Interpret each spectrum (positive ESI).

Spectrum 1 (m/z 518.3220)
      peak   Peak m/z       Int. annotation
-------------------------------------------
         1    184.073        999 C5H15NO4P+
         2     86.099        151
         3    359.259        128 C23H35O3+
         4    381.238        126
         5    365.065        124
         6    247.150        120
         7    318.157        118
         8    350.057        118
         9    342.157        116 C17H27O5P+•
        10    185.082        114 C9H13O4+
        11    162.023        108
        12    319.086        108
        13    351.136        105
        14    324.209        103
        15    389.083        103
        16    291.003        101
        17    319.161         99
        18    432.214         99 C20H35NO7P+ loss of C6H14
        19    104.107         97 C5H14NO+
        20    456.036         97
        21    141.844         95
        22    231.058         95
        23    481.173         93
        24    137.969         91
        25    374.160         89
        26    471.105         89
        27    168.903         85
        28    233.150         85
Call: LPC 18:3, C26H48NO7P, [M+H]+; lysophosphatidylcholine by its class-specific fragments. The chain is known only by its carbons and double bonds. RT = 374 s

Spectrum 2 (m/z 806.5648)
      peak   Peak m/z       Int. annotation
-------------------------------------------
         1    184.074        999 C5H15NO4P+
         2    537.398        322
         3    806.558        256
         4    425.271        122
         5    439.231        112
         6     96.921        104
         7    211.271        100
         8    538.390        100
         9    377.316         97 C21H46O3P+
        10    185.078         93
        11    184.125         90
        12    157.124         88
        13    347.014         88
        14     83.086         85   C6H11+
        15    222.879         85
        16    133.084         84
        17    425.304         84
        18    647.472         84
        19    425.931         82
        20    463.491         82
        21    539.400         82
        22    296.899         81
        23    607.301         81
        24    371.202         78 C26H27O2+
        25    421.226         78
        26    166.066         77  C12H8N+
        27    291.234         77
        28    401.269         77 C25H37O4+
Call: Level 3: PC 38:6 | C46H80NO8P | [M+H]+. Only the total of carbons and double bonds is known. RT = 479 s

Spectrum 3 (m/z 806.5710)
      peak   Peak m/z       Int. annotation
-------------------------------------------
         1    184.074        999 C5H15NO4P+
         2    806.573        105 precursor
         3    537.387        103
         4    391.318        101
         5    185.076         99
         6    142.954         87
         7     93.076         86
         8    623.481         86
         9    191.082         85
        10    414.219         83 C24H33NO3P+
        11    575.511         82
        12    387.243         80
        13    426.305         80
        14    244.884         77
        15    305.055         77 C15H14O5P+
        16    332.147         77 C11H27NO8P+
        17    363.165         77
        18    537.483         77
        19    184.004         76
        20    378.306         72
        21    553.367         72 C31H54O6P+
        22    411.182         70
        23    135.076         69
        24    745.482         68
        25    294.115         66
        26    338.257         64
        27    357.242         64
        28    207.100         62
Call: Level 3: PC 38:6 | C46H80NO8P | [M+H]+. Sum composition; the individual chains are not resolved. RT = 487 s

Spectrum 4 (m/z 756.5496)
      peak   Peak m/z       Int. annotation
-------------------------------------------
         1    184.074        999 C5H15NO4P+
         2    119.083        126
         3    185.078        119
         4    371.159        113
         5    537.403        108
         6    475.282        102 C24H44O7P+
         7    250.964         93
         8    351.281         93
         9    439.210         93
        10    162.952         90
        11    294.786         89
        12    397.202         87 C24H29O5+
        13    660.387         87
        14    242.288         85
        15    423.338         84
        16    245.129         82 C12H22O3P+
        17    133.089         81
        18    226.182         79
        19    122.868         77
        20    359.212         77
        21    369.338         77
        22    530.886         77
        23    472.919         76
        24    556.981         76
        25    565.141         76
        26    743.554         76
        27    237.085         71
        28    488.214         71
Call: PC 34:3, C42H78NO8P, [M+H]+; phosphatidylcholine by its class-specific fragments. Sum composition; the individual chains are not resolved. RT = 500 s

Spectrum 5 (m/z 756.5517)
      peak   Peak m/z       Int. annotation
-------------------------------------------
         1    184.074        999 C5H15NO4P+
         2    185.078        205
         3    242.281        187
         4    289.118        156
         5    203.185        150
         6    353.269        146 C21H37O4+
         7    313.273        144 C19H37O3+
         8    184.121        142
         9    294.155        142
        10    370.234        142 C16H37NO6P+
        11    337.110        136
        12    134.084        124
        13    281.843        118
        14    549.134        114
        15    373.242        108
        16    461.312        108
        17    465.741        108
        18    139.029        106
        19    698.364        102
        20    242.838        100
        21    540.236        100
        22     96.955         95
        23    368.209         95
        24    400.025         95
        25    453.913         95
        26    403.267         93
        27    213.000         91
        28    421.260         91
Call: PC 34:3, C42H78NO8P, [M+H]+; phosphatidylcholine by its class-specific fragments. Only the total of carbons and double bonds is known. RT = 502 s

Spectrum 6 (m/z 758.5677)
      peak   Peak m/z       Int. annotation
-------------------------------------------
         1    184.074        999 C5H15NO4P+
         2    185.078        157
         3    758.559        133
         4    149.045        103  C5H9O5+
         5    186.079         64
         6     73.046         63
         7    299.064         50
         8    115.076         47
         9    131.067         47
        10    239.105         45 C9H20O5P+
        11    166.135         43
        12    117.094         42
        13    128.925         42
        14    503.107         42
        15    369.217         41 C20H34O4P+
        16    756.496         41
        17    169.850         41
        18     67.946         40
        19    207.042         40 C7H12O5P+
        20    281.129         40 C15H22O3P+
Call: phosphatidylcholine; PC 34:2; C42H80NO8P; [M+H]+. RT = 658 s

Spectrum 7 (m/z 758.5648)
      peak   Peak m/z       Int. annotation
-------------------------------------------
         1    184.073        999 C5H15NO4P+
         2    187.003        185
         3    218.917        178
         4    229.137        174
         5    758.555        166
         6    101.061        164  C5H9O2+
         7    655.549        157
         8    546.834        152
         9    213.020        150
        10    328.054        147
        11    452.795        138
        12    308.240        136
        13    756.561        131
        14    539.851        126
        15    756.483        126
        16    177.113        124
        17    498.271        124
        18    137.132        121  C10H17+
        19    178.975        121 C4H4O6P+
        20    438.282        119
        21    468.886        119
        22    651.433        119
        23    216.925        117
        24     99.080        114  C6H11O+
        25    219.020        114 C11H8O3P+
        26    256.878        114
        27    755.460        114
        28    414.946        109
Call: Level 3: PC 34:2 | C42H80NO8P | [M+H]+. Sum composition; the individual chains are not resolved. RT = 738 s

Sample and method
Organism: Mus musculus
Instrument: maXis
Extract: ethanol-water (9:1)
Health: healthy
Method: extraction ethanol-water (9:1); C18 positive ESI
Genotype: specific pathogen free
Sex: female
Dataset: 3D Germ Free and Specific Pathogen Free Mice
Tags: mouse
Repository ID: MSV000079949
